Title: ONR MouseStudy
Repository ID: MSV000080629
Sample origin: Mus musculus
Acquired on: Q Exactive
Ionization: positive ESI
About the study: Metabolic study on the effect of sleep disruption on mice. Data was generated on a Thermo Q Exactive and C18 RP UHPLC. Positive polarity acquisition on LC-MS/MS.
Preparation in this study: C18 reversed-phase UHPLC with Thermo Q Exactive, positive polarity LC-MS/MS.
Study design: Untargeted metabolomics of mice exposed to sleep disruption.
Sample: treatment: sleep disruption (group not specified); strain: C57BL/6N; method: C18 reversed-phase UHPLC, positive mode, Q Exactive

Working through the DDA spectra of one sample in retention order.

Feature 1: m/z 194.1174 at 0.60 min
57.0340 10 C3H5O+ (C8H11NO lost)
58.0656 16 C3H8N+ (C8H8O2 lost)
71.0494 81 C4H7O+ (C7H9NO lost)
89.0598 14
97.0650 7 C6H9O+ (C5H7NO lost)
135.0440 52 C8H7O2+ (C3H9N lost)
139.1118 14 C9H15O+ (C2HNO lost)
157.1224 12
177.0542 8
194.1175 100 precursor
Identity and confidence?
The ion is C11H16NO2+.
Structure candidates for C11H16NO2 [M]+, most likely first: (4-carboxyphenyl)methyl-trimethylazanium, C[N+](C)(C)Cc1ccc(C(=O)O)cc1 (0.16); C[N+](C)(C)CC(=O)c1ccc(O)cc1 (in silico) (0.03); something else (0.81)

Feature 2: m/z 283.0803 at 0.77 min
81.0336 7 C5H5O+
81.0700 8 C6H9+
85.0285 6 C4H5O2+ (C9H10O5 lost)
107.0491 10 C7H7O+ (C6H8O6 lost)
121.0284 100 C7H5O2+ (C6H10O5 lost)
122.0314 9
139.0390 10 C7H7O3+ (C6H8O4 lost)
184.9692 8
188.0709 8
219.0544 7
What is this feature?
The ion is C13H15O7+.

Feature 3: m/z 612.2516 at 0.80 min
71.0494 28 C4H7O+
85.0285 63 C4H5O2+
107.0491 100 C7H7O+
121.0647 5 C8H9O+
127.0392 7 C6H7O3+
129.0550 27 C6H9O3+
145.0494 8 C6H9O4+
147.0652 14 C6H11O4+
161.0600 15 C10H9O2+
223.0978 6 C12H15O4+
Identity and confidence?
C25H42NO16+; most likely C25H38O16 as [M+NH4]+. No structure assigned. Likely class: Organooxygen compounds.

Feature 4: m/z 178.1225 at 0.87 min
55.9350 1
58.0656 22 C3H8N+ (C8H8O lost)
59.0734 2
91.0542 12 C7H7+ (C4H9NO lost)
119.0491 47 C8H7O+ (C3H9N lost)
120.0524 4
128.9508 4
135.9455 2
146.9612 2
178.1227 100 precursor
What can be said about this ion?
The ion is C11H16NO+. Likely class: Benzene and substituted derivatives.
Structure candidates for C11H16NO [M]+, most likely first: (3-formylphenyl)methyl-trimethylazanium, C[N+](C)(C)Cc1cccc(C=O)c1 (0.34); (2-formylphenyl)methyl-trimethylazanium, C[N+](C)(C)Cc1ccccc1C=O (0.27); trimethyl(phenacyl)azanium, C[N+](C)(C)CC(=O)c1ccccc1 (0.16); (4-formylphenyl)methyl-trimethylazanium, C[N+](C)(C)Cc1ccc(C=O)cc1 (0.04); something else (0.19)

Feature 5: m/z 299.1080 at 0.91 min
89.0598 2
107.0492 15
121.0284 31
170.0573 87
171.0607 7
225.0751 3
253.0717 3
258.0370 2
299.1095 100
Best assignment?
No annotation.

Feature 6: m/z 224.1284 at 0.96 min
58.0656 16 C3H8N+ (C9H10O3 lost)
60.0813 9 C3H10N+ (C9H8O3 lost)
79.0543 11 C6H7+ (C6H11NO3 lost)
93.0699 31 C7H9+ (C5H9NO3 lost)
121.0648 23 C8H9O+ (C4H9NO2 lost)
155.9749 11
165.0548 45 C9H9O3+ (C3H9N lost)
177.9566 7
200.9717 9
224.1284 100 precursor
What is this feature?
The ion is C12H18NO3+.

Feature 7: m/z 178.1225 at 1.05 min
58.0656 19 C3H8N+ (C8H8O lost)
59.0734 2
81.0700 2 C6H9+ (C5H7NO lost)
91.0542 11 C7H7+ (C4H9NO lost)
119.0492 46 C8H7O+ (C3H9N lost)
120.0524 4
128.9507 3
135.9455 2
146.9615 2
178.1227 100 precursor
Identity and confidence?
The ion is C11H16NO+.
Structure candidates for C11H16NO [M]+, most likely first: (3-formylphenyl)methyl-trimethylazanium, C[N+](C)(C)Cc1cccc(C=O)c1 (0.18); (2-formylphenyl)methyl-trimethylazanium, C[N+](C)(C)Cc1ccccc1C=O (0.18); trimethyl(phenacyl)azanium, C[N+](C)(C)CC(=O)c1ccccc1 (0.16); (4-formylphenyl)methyl-trimethylazanium, C[N+](C)(C)Cc1ccc(C=O)cc1 (0.04); something else (0.44)

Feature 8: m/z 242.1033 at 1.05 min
107.0492 52 C7H7O+ (C5H5N5 lost)
108.0525 4
136.0618 100 C5H6N5+ (C7H6O lost)
137.0664 5
242.1035 11 precursor
What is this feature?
C12H12N5O+; most likely C12H11N5O as [M+H]+. No structure assigned. Likely class: Imidazopyrimidines.

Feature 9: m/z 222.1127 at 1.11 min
58.0656 55 C3H8N+ (C9H8O3 lost)
90.9766 36
91.0542 12 C7H7+ (C5H9NO3 lost)
107.0491 4 C7H7O+ (C5H9NO2 lost)
119.0491 50 C8H7O+ (C4H9NO2 lost)
135.0438 16 C8H7O2+ (C4H9NO lost)
163.0392 17 C9H7O3+ (C3H9N lost)
178.1227 42 C11H16NO+ (CO2 lost)
179.1257 8
222.1126 100 precursor
What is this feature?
The ion is C12H16NO3+.
Structure candidates for C12H16NO3 [M]+, most likely first: C[N+](C)(C)CC(=O)c1ccc(C(=O)O)cc1 (in silico) (0.09); C[N+](C)(C)C(C(=O)O)C(=O)c1ccccc1 (in silico) (0.07); something else (0.84)

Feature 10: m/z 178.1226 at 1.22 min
58.0656 20 C3H8N+ (C8H8O lost)
59.0733 2
91.0542 12 C7H7+ (C4H9NO lost)
119.0492 48 C8H7O+ (C3H9N lost)
120.0524 4
128.9507 2
146.9610 1
178.1227 100 precursor
What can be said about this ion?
The ion is C11H16NO+. Likely class: Benzene and substituted derivatives.
Structure candidates for C11H16NO [M]+, most likely first: (3-formylphenyl)methyl-trimethylazanium, C[N+](C)(C)Cc1cccc(C=O)c1 (0.34); (2-formylphenyl)methyl-trimethylazanium, C[N+](C)(C)Cc1ccccc1C=O (0.27); trimethyl(phenacyl)azanium, C[N+](C)(C)CC(=O)c1ccccc1 (0.16); (4-formylphenyl)methyl-trimethylazanium, C[N+](C)(C)Cc1ccc(C=O)cc1 (0.04); something else (0.19)

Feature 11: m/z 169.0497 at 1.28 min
84.9599 11
109.0285 10 C6H5O2+ (C2H4O2 lost)
110.0602 5
116.9660 7
126.0313 12 C6H6O3+•
126.0551 5
139.9826 7
141.0547 100 C7H9O3+ (CO lost)
142.0583 8
169.0497 84 precursor
What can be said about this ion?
C8H9O4+; most likely C8H8O4 as [M+H]+. No structure assigned.
Structure candidates for C8H8O4 [M+H]+, most likely first: 2,6-Dimethoxyquinone, COC1=CC(=O)C=C(OC)C1=O (0.22); (2-hydroxy-4-methoxyphenyl) formate, COc1ccc(OC=O)c(O)c1 (0.07); (3-hydroxy-4-methoxyphenyl) formate, COc1ccc(OC=O)cc1O (0.07); something else (0.64)

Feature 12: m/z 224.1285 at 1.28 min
58.0656 12 C3H8N+ (C9H10O3 lost)
79.0543 13 C6H7+ (C6H11NO3 lost)
93.0700 35 C7H9+ (C5H9NO3 lost)
121.0284 12 C7H5O2+ (C5H13NO lost)
121.0651 27 C8H9O+ (C4H9NO2 lost)
155.9745 17
165.0547 46 C9H9O3+ (C3H9N lost)
200.9734 12
213.0074 14
224.1284 100 precursor
Which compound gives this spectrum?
The ion is C12H18NO3+.

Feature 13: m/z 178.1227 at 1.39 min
58.0656 20 C3H8N+ (C8H8O lost)
59.0735 2
91.0543 11 C7H7+ (C4H9NO lost)
119.0493 48 C8H7O+ (C3H9N lost)
120.0526 4
128.9510 2
146.9614 1
178.1228 100 precursor
What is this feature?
The ion is C11H16NO+. Likely class: Benzene and substituted derivatives.
Structure candidates for C11H16NO [M]+, most likely first: (3-formylphenyl)methyl-trimethylazanium, C[N+](C)(C)Cc1cccc(C=O)c1 (0.34); (2-formylphenyl)methyl-trimethylazanium, C[N+](C)(C)Cc1ccccc1C=O (0.27); trimethyl(phenacyl)azanium, C[N+](C)(C)CC(=O)c1ccccc1 (0.16); (4-formylphenyl)methyl-trimethylazanium, C[N+](C)(C)Cc1ccc(C=O)cc1 (0.04); something else (0.19)

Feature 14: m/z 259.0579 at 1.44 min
81.0699 5 C6H9+ (C6H3NaO5 lost)
83.0494 5 C5H7O+ (C7H5NaO4 lost)
107.0493 59 C7H7O+ (C5H5NaO4 lost)
133.0260 100 C6H6NaO2+ (C6H6O3 lost)
134.0328 5
135.0412 5 C6H8NaO2+ (C6H4O3 lost)
140.0680 5
147.0055 18 C6H4NaO3+ (C6H8O2 lost)
148.0139 6
259.0572 41 precursor
Annotation?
The ion is C12H12NaO5+. Another ion of the same compound would help confirm this.

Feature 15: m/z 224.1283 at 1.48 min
58.0657 12 C3H8N+ (C9H10O3 lost)
79.0546 10 C6H7+ (C6H11NO3 lost)
93.0699 33 C7H9+ (C5H9NO3 lost)
121.0649 23 C8H9O+ (C4H9NO2 lost)
155.9747 15
165.0549 42 C9H9O3+ (C3H9N lost)
177.0913 12 C11H13O2+ (CH5NO lost)
177.9563 9
200.9721 9
224.1282 100 precursor
Identity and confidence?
The ion is C12H18NO3+.

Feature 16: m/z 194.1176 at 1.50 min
58.0656 16 C3H8N+ (C8H8O2 lost)
89.0598 2
105.0333 3 C7H5O+ (C4H11NO lost)
107.0490 3 C7H7O+ (C4H9NO lost)
135.0441 50 C8H7O2+ (C3H9N lost)
136.0473 5
145.0284 5
170.9733 3
177.0547 9
194.1176 100 precursor
Which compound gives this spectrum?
The ion is C11H16NO2+.
Structure candidates for C11H16NO2 [M]+, most likely first: (4-carboxyphenyl)methyl-trimethylazanium, C[N+](C)(C)Cc1ccc(C(=O)O)cc1 (0.15); something else (0.85)

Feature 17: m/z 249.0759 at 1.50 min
69.0340 18 C4H5O+ (C9H8O4 lost)
97.0284 7 C5H5O2+ (C8H8O3 lost)
105.0336 100 C7H5O+ (C6H8O4 lost)
106.0369 6
107.0493 16 C7H7O+ (C6H6O4 lost)
119.0853 3
127.0392 19 C6H7O3+ (C7H6O2 lost)
191.0695 3
227.0230 4
249.0751 9 precursor
What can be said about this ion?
The ion is C13H13O5+.
Structure candidates, most likely first: O=C(OC1C2OCC(O2)C2OC21)c1ccccc1 as [M+H]+ (0.08); O=C(OC1COC2C(=O)COC12)c1ccccc1 as [M+H]+ (0.08); O=C(OC1C(O)C2COC(O2)C1O)c1ccccc1 as [M+H-H2O]+ (0.05); O=C(OC1C2COC(O2)C2OC12)c1ccccc1 as [M+H]+ (in silico) (0.03); something else (0.76)

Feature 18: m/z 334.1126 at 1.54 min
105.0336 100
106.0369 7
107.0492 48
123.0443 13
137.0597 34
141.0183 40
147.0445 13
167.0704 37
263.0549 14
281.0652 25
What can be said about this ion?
Unassigned.

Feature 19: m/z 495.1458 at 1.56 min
85.0286 4 C4H5O2+
97.0285 8 C5H5O2+
105.0337 36 C7H5O+
107.0492 24 C7H7O+
121.0288 4 C7H5O2+
123.0443 4 C7H7O2+
140.0681 11
281.0659 3 C13H13O7+
349.0915 3
495.1482 100 precursor
Best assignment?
C21H28NaO12+; most likely C21H28O12 as [M+Na]+. No structure assigned. Another ion of the same compound would help confirm this.

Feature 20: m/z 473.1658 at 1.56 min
71.0495 14 C4H7O+
85.0286 16 C4H5O2+
97.0284 3
107.0491 3
129.0546 4
140.0683 3
147.0441 100
148.0475 9
165.0547 4 C9H9O3+
309.0972 3
Best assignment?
The ion is C21H29O12+.
